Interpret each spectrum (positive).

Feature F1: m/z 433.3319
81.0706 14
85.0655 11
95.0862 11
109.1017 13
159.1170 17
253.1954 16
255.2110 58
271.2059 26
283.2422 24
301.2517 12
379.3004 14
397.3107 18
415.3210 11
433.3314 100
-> The ion is C27H45O4+. Confidence 1.00. RT = 310 s.
Peak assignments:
  81.0706 C6H9+
  85.0655 C5H9O+
  95.0862 C7H11+
  109.1017 C8H13+
  159.1170 C12H15+
  255.2110 C19H27+
  271.2059 C19H27O+
  283.2422 C21H31+
  379.3004 C27H39O+
  397.3107 C27H41O2+
  415.3210 C27H43O3+
  433.3314 C27H45O4+ (precursor)

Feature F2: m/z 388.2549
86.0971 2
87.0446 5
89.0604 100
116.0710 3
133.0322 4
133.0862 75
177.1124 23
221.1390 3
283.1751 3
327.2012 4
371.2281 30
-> Octaethylene glycol, OCCOCCOCCOCCOCCOCCOCCOCCO; C16H34O9, [M+NH4]+. No standard was run. Likely class: Organooxygen compounds. Confidence 0.91. RT = 217 s.
Ranked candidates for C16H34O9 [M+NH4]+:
  Octaethylene glycol, OCCOCCOCCOCCOCCOCCOCCOCCO 91%
  other 9%
Peak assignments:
  87.0446 C4H7O2+
  89.0604 C4H9O2+ (*CCOCCO)
  133.0862 C6H13O3+ (*CCOCCOCCO)
  177.1124 C8H17O4+ (*CCOCCOCCOCCO)
  371.2281 C16H35O9+

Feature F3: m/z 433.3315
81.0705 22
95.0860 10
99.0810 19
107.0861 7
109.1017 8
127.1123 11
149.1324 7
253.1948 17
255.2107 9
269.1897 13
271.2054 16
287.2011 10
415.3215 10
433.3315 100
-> The ion is C27H45O4+. Likely class: Steroids and steroid derivatives. Confidence 1.00. RT = 315 s.
Peak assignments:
  81.0705 C6H9+
  95.0860 C7H11+
  99.0810 C6H11O+
  107.0861 C8H11+
  109.1017 C8H13+
  127.1123 C8H15O+
  149.1324 C11H17+
  255.2107 C19H27+
  271.2054 C19H27O+
  287.2011 C19H27O2+
  415.3215 C27H43O3+
  433.3315 C27H45O4+ (precursor)

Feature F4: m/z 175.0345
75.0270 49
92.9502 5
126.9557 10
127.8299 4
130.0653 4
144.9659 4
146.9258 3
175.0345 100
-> Unassigned. RT = 144 s

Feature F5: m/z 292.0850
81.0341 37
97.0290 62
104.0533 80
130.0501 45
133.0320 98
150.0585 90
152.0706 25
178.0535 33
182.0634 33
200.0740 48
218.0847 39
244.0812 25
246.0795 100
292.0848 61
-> Likely formula C11H17NO6S ([M+H]+, ion C11H18NO6S+). Likely class: Carboxylic acids and derivatives. Confidence 0.86. RT = 148 s.
Ranked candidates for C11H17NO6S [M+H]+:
  CSCCC(NC(=O)C(=O)CCCC(=O)O)C(=O)O (in silico) 10%
  CSCCC(NC(=O)CCCC(=O)C(=O)O)C(=O)O (in silico) 8%
  other 82%
Peak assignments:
  81.0341 C5H5O+
  97.0290 C5H5O2+
  104.0533 C4H10NS+
  130.0501 C5H8NO3+
  133.0320 C5H9O2S+
  150.0585 C5H12NO2S+
  152.0706 C8H10NO2+
  178.0535 C6H12NO3S+
  182.0634 C9H12NOS+
  200.0740 C9H14NO2S+
  218.0847 C9H16NO3S+
  246.0795 C10H16NO4S+
  292.0848 C11H18NO6S+ (precursor)

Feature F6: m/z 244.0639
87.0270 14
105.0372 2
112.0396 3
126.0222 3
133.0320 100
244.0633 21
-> Level 4: C10H13NO4S | [M+H]+. RT = 139 s.
Peak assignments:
  87.0270 C4H7S+
  133.0320 C5H9O2S+
  244.0633 C10H14NO4S+ (precursor)

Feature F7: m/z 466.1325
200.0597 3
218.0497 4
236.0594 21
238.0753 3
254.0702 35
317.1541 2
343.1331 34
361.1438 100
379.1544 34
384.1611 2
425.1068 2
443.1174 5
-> Not annotated. RT = 295 s

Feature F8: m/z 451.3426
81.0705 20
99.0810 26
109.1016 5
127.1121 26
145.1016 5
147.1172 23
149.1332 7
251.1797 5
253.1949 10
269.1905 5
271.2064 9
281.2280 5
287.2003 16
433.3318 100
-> The ion is C27H47O5+. Likely class: Steroids and steroid derivatives. Confidence 0.99. RT = 269 s.
Peak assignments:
  81.0705 C6H9+
  99.0810 C6H11O+
  109.1016 C8H13+
  127.1121 C8H15O+
  145.1016 C11H13+
  147.1172 C11H15+
  149.1332 C11H17+
  433.3318 C27H45O4+

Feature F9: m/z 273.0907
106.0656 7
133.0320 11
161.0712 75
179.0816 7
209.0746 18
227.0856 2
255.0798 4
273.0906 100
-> Likely formula C11H16N2O4S ([M+H]+, ion C11H17N2O4S+). Likely class: Carboxylic acids and derivatives. Confidence 0.83. RT = 167 s.
Peak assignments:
  106.0656 C7H8N+
  133.0320 C5H9O2S+
  161.0712 C9H9N2O+
  179.0816 C9H11N2O2+
  209.0746 C10H13N2OS+
  255.0798 C11H15N2O3S+
  273.0906 C11H17N2O4S+ (precursor)

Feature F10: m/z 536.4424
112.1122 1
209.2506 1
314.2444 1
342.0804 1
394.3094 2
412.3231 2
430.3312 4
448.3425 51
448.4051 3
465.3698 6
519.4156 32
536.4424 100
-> The ion is C31H58N3O4+. Confidence 1.00. RT = 293 s.
Peak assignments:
  448.3425 C27H46NO4+
  465.3698 C27H49N2O4+
  519.4156 C31H55N2O4+
  536.4424 C31H58N3O4+ (precursor)

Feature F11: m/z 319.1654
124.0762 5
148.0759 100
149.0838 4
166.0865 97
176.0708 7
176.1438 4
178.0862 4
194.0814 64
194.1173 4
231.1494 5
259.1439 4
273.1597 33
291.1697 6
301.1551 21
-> Likely formula C17H22N2O4 ([M+H]+, ion C17H23N2O4+). Confidence 0.94. RT = 326 s.
Peak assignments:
  124.0762 C7H10NO+
  148.0759 C9H10NO+
  166.0865 C9H12NO2+
  176.0708 C10H10NO2+
  176.1438 C12H18N+
  194.0814 C10H12NO3+
  231.1494 C14H19N2O+
  259.1439 C15H19N2O2+
  273.1597 C16H21N2O2+
  301.1551 C17H21N2O3+

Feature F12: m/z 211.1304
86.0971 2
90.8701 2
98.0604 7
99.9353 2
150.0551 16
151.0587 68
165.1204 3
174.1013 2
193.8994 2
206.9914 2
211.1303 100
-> Unassigned. RT = 226 s

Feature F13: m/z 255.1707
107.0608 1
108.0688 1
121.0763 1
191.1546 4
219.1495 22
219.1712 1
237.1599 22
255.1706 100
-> Likely formula C13H22N2O3 ([M+H]+, ion C13H23N2O3+). Confidence 0.72. RT = 204 s.
Ranked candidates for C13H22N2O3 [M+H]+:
  O=C(O)CCCCCCCCC(O)c1cnc[nH]1 (in silico) 11%
  other 89%
Peak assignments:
  191.1546 C12H19N2+
  219.1495 C13H19N2O+
  237.1599 C13H21N2O2+
  255.1706 C13H23N2O3+ (precursor)

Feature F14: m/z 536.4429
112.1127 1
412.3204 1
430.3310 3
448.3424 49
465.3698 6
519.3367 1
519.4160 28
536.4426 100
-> Likely formula C31H57N3O4 ([M+H]+, ion C31H58N3O4+). Confidence 0.85. RT = 299 s.
Ranked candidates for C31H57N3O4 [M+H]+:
  CC(CCC(=O)NCCCNCCCCN)C1CCC2C3C(O)C(O)C4CC(O)CCC4(C)C3CCC12C (in silico) 13%
  Spermidine-CA, CC(CCC(=O)NCCCNCCCCN)C1CCC2C3C(O)CC4CC(O)CCC4(C)C3CC(O)C12C (in silico) 3%
  other 84%
Peak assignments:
  448.3424 C27H46NO4+
  465.3698 C27H49N2O4+
  519.4160 C31H55N2O4+
  536.4426 C31H58N3O4+ (precursor)

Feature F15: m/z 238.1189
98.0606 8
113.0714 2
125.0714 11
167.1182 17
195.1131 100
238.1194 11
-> Formula C11H15N3O3 ([M+H]+), rings plus double bonds: 6. No structure assigned. RT = 80 s.
Peak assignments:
  98.0606 C5H8NO+
  125.0714 C6H9N2O+
  167.1182 C9H15N2O+
  195.1131 C10H15N2O2+
  238.1194 C11H16N3O3+ (precursor)

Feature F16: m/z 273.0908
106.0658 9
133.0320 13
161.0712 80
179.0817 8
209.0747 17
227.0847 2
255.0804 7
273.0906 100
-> Likely formula C11H16N2O4S ([M+H]+, ion C11H17N2O4S+). Likely class: Carboxylic acids and derivatives. Confidence 0.83. RT = 161 s.
Peak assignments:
  106.0658 C7H8N+
  133.0320 C5H9O2S+
  161.0712 C9H9N2O+
  179.0817 C9H11N2O2+
  209.0747 C10H13N2OS+
  255.0804 C11H15N2O3S+
  273.0906 C11H17N2O4S+ (precursor)

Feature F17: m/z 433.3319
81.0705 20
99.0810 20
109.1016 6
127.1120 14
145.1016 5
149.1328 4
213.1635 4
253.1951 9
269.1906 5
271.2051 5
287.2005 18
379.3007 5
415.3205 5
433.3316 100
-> The ion is C27H45O4+. Confidence 1.00. RT = 279 s.
Peak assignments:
  81.0705 C6H9+
  99.0810 C6H11O+
  109.1016 C8H13+
  127.1120 C8H15O+
  145.1016 C11H13+
  149.1328 C11H17+
  213.1635 C16H21+
  287.2005 C19H27O2+
  379.3007 C27H39O+
  415.3205 C27H43O3+
  433.3316 C27H45O4+ (precursor)

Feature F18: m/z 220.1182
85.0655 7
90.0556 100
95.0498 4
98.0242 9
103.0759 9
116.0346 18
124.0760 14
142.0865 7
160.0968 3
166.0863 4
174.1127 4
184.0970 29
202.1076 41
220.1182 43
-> Level 2: pantothenic acid | C9H17NO5 | [M+H]+ | CC(C)(CO)C(O)C(=O)NCCC(=O)O. Class: Organic oxygen compounds > Organooxygen compounds. RT = 82 s.
Peak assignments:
  85.0655 C5H9O+
  90.0556 C3H8NO2+
  95.0498 C6H7O+
  98.0242 C4H4NO2+
  103.0759 C5H11O2+ (*C(O)C(C)(C)CO)
  116.0346 C4H6NO3+ (*C(=O)NCCC(=O)O)
  124.0760 C7H10NO+
  142.0865 C7H12NO2+
  160.0968 C7H14NO3+ (*CNC(=O)C(O)C(C)(C)CO)
  166.0863 C9H12NO2+
  174.1127 C8H16NO3+
  184.0970 C9H14NO3+
  202.1076 C9H16NO4+
  220.1182 C9H18NO5+ (precursor)

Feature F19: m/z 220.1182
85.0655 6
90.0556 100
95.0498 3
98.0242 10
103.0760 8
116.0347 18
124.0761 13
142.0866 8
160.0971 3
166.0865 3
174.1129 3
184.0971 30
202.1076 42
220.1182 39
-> Level 2: pantothenic acid | C9H17NO5 | [M+H]+ | CC(C)(CO)C(O)C(=O)NCCC(=O)O. RT = 77 s.
Peak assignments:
  85.0655 C5H9O+
  90.0556 C3H8NO2+
  95.0498 C6H7O+
  98.0242 C4H4NO2+
  103.0760 C5H11O2+ (*C(O)C(C)(C)CO)
  116.0347 C4H6NO3+ (*C(=O)NCCC(=O)O)
  124.0761 C7H10NO+
  142.0866 C7H12NO2+
  160.0971 C7H14NO3+ (*CNC(=O)C(O)C(C)(C)CO)
  166.0865 C9H12NO2+
  174.1129 C8H16NO3+
  184.0971 C9H14NO3+
  202.1076 C9H16NO4+
  220.1182 C9H18NO5+ (precursor)

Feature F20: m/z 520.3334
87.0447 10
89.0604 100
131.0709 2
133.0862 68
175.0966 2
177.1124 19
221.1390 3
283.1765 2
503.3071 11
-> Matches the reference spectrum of undecaethylene glycol. Formula C22H46O12, ion [M+NH4]+, structure OCCOCCOCCOCCOCCOCCOCCOCCOCCOCCOCCO. Isomers are not excluded. (Organic oxygen compounds > Organooxygen compounds). RT = 251 s.
Peak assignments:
  87.0447 C4H7O2+
  89.0604 C4H9O2+ (*CCOCCO)
  131.0709 C6H11O3+
  133.0862 C6H13O3+ (*CCOCCOCCO)
  175.0966 C8H15O4+
  177.1124 C8H17O4+ (*CCOCCOCCOCCO)
  221.1390 C10H21O5+ (*CCOCCOCCOCCOCCO)
  503.3071 C22H47O12+

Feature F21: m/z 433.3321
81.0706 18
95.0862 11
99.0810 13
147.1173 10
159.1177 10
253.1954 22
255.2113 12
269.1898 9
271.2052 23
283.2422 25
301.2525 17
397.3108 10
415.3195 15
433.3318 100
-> The ion is C27H45O4+. Confidence 1.00. RT = 320 s.
Peak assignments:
  81.0706 C6H9+
  95.0862 C7H11+
  99.0810 C6H11O+
  147.1173 C11H15+
  159.1177 C12H15+
  255.2113 C19H27+
  283.2422 C21H31+
  301.2525 C21H33O+
  397.3108 C27H41O2+
  433.3318 C27H45O4+ (precursor)

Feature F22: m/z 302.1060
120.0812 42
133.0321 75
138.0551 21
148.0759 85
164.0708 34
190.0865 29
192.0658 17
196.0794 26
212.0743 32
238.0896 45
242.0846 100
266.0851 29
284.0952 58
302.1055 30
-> Ion C13H20NO5S+; neutral C13H19NO5S, RDBE 5; structure open. RT = 251 s.
Peak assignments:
  120.0812 C8H10N+
  133.0321 C5H9O2S+
  138.0551 C7H8NO2+
  148.0759 C9H10NO+
  164.0708 C9H10NO2+
  190.0865 C11H12NO2+
  192.0658 C10H10NO3+
  196.0794 C10H14NOS+
  212.0743 C10H14NO2S+
  238.0896 C12H16NO2S+
  242.0846 C11H16NO3S+
  266.0851 C13H16NO3S+
  284.0952 C13H18NO4S+
  302.1055 C13H20NO5S+ (precursor)

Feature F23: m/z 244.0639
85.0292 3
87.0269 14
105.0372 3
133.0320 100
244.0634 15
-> Level 4: C10H13NO4S | [M+H]+. RT = 149 s.
Peak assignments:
  87.0269 C4H7S+
  133.0320 C5H9O2S+
  244.0634 C10H14NO4S+ (precursor)

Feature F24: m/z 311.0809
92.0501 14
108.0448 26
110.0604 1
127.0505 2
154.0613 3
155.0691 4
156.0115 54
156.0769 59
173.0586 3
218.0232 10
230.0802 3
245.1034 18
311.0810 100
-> Putatively Sulfadimethoxine (C12H14N4O4S, [M+H]+): c1cc(N)ccc1S(=O)(=O)Nc1cc(OC)nc(OC)n1 A positional isomer or stereoisomer could give the same spectrum. Belongs to Benzene and substituted derivatives. RT = 334 s.
Peak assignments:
  92.0501 C6H6N+ (*c1ccc(N)cc1)
  108.0448 C6H6NO+
  110.0604 C6H8NO+
  127.0505 C5H7N2O2+
  154.0613 C6H8N3O2+ (*Nc1cc(OC)nc(OC)n1)
  156.0115 C6H6NO2S+ (*S(=O)(=O)c1ccc(N)cc1)
  156.0769 C6H10N3O2+ (*Nc1cc(OC)nc(OC)n1)
  218.0232 C6H8N3O4S+ (*S(=O)(=O)Nc1cc(OC)nc(OC)n1)
  245.1034 C12H13N4O2+
  311.0810 C12H15N4O4S+ (precursor)

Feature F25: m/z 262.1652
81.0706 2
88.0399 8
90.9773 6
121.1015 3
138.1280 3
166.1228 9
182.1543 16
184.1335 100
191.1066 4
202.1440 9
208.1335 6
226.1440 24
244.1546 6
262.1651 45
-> The ion is C12H24NO5+. Confidence 1.00. RT = 201 s.
Peak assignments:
  88.0399 C3H6NO2+
  166.1228 C10H16NO+
  182.1543 C11H20NO+
  184.1335 C10H18NO2+
  202.1440 C10H20NO3+
  208.1335 C12H18NO2+
  226.1440 C12H20NO3+
  244.1546 C12H22NO4+
  262.1651 C12H24NO5+ (precursor)

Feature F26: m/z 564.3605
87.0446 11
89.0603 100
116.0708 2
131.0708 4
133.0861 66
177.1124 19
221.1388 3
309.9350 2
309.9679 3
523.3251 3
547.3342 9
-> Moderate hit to dodecaethylene glycol, OCCOCCOCCOCCOCCOCCOCCOCCOCCOCCOCCOCCO; C24H50O13 as [M+NH4]+. The formula is firmer than the structure. RT = 260 s.
Peak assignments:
  87.0446 C4H7O2+
  89.0603 C4H9O2+
  131.0708 C6H11O3+
  133.0861 C6H13O3+
  177.1124 C8H17O4+
  221.1388 C10H21O5+
  547.3342 C24H51O13+

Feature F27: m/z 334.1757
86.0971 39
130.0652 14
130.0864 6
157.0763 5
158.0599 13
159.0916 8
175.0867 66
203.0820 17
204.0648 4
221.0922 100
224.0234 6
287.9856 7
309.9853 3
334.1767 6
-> Likely formula C17H23N3O4 ([M+H]+, ion C17H24N3O4+). Confidence 0.96. RT = 148 s.
Ranked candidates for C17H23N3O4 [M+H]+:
  CC(C)CC(N)C(=O)NC(CC1C(=O)Nc2ccccc21)C(=O)O (in silico) 11%
  other 89%
Peak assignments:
  86.0971 C5H12N+
  130.0652 C9H8N+
  130.0864 C6H12NO2+
  157.0763 C10H9N2+
  158.0599 C10H8NO+
  159.0916 C10H11N2+
  175.0867 C10H11N2O+
  203.0820 C11H11N2O2+
  221.0922 C11H13N2O3+
  334.1767 C17H24N3O4+ (precursor)

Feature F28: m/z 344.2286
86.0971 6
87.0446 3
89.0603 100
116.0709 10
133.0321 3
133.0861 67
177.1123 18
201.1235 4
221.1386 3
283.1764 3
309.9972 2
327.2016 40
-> heptaethylene glycol, OCCOCCOCCOCCOCCOCCOCCO; C14H30O8, [M+NH4]+. No standard was run. Likely class: Organooxygen compounds. Confidence 0.95. RT = 202 s.
Ranked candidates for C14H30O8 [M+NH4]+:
  heptaethylene glycol, OCCOCCOCCOCCOCCOCCOCCO 95%
  other 5%
Peak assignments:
  89.0603 C4H9O2+ (*CCOCCO)
  133.0861 C6H13O3+ (*CCOCCOCCO)
  177.1123 C8H17O4+ (*CCOCCOCCOCCO)
  327.2016 C14H31O8+

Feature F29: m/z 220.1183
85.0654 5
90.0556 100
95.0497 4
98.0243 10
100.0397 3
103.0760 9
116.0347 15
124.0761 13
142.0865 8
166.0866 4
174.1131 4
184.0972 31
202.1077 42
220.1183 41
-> [M+H]+, C9H17NO5, CC(C)(CO)C(O)C(=O)NCCC(=O)O, pantothenic acid [level 2] A positional isomer or stereoisomer could give the same spectrum. RT = 87 s.
Peak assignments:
  85.0654 C5H9O+
  90.0556 C3H8NO2+
  95.0497 C6H7O+
  98.0243 C4H4NO2+
  100.0397 C4H6NO2+
  103.0760 C5H11O2+ (*C(O)C(C)(C)CO)
  116.0347 C4H6NO3+ (*C(=O)NCCC(=O)O)
  124.0761 C7H10NO+
  142.0865 C7H12NO2+
  166.0866 C9H12NO2+
  174.1131 C8H16NO3+
  184.0972 C9H14NO3+
  202.1077 C9H16NO4+
  220.1183 C9H18NO5+ (precursor)

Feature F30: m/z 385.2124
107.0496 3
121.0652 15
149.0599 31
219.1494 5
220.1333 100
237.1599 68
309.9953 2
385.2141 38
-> The ion is C22H29N2O4+. Confidence 0.99. RT = 314 s.
Peak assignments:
  121.0652 C8H9O+
  149.0599 C9H9O2+
  219.1494 C13H19N2O+
  220.1333 C13H18NO2+
  237.1599 C13H21N2O2+
  385.2141 C22H29N2O4+ (precursor)

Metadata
Species: Mus musculus
Acquired on: Q Exactive
Preparation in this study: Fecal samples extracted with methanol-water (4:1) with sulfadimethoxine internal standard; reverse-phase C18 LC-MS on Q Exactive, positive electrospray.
This injection: health: healthy; material: feces; extract: methanol-water (4:1); method: C18 reverse phase, positive ESI, Q Exactive; treatment: iron-deficient diet; time: day 75
Title: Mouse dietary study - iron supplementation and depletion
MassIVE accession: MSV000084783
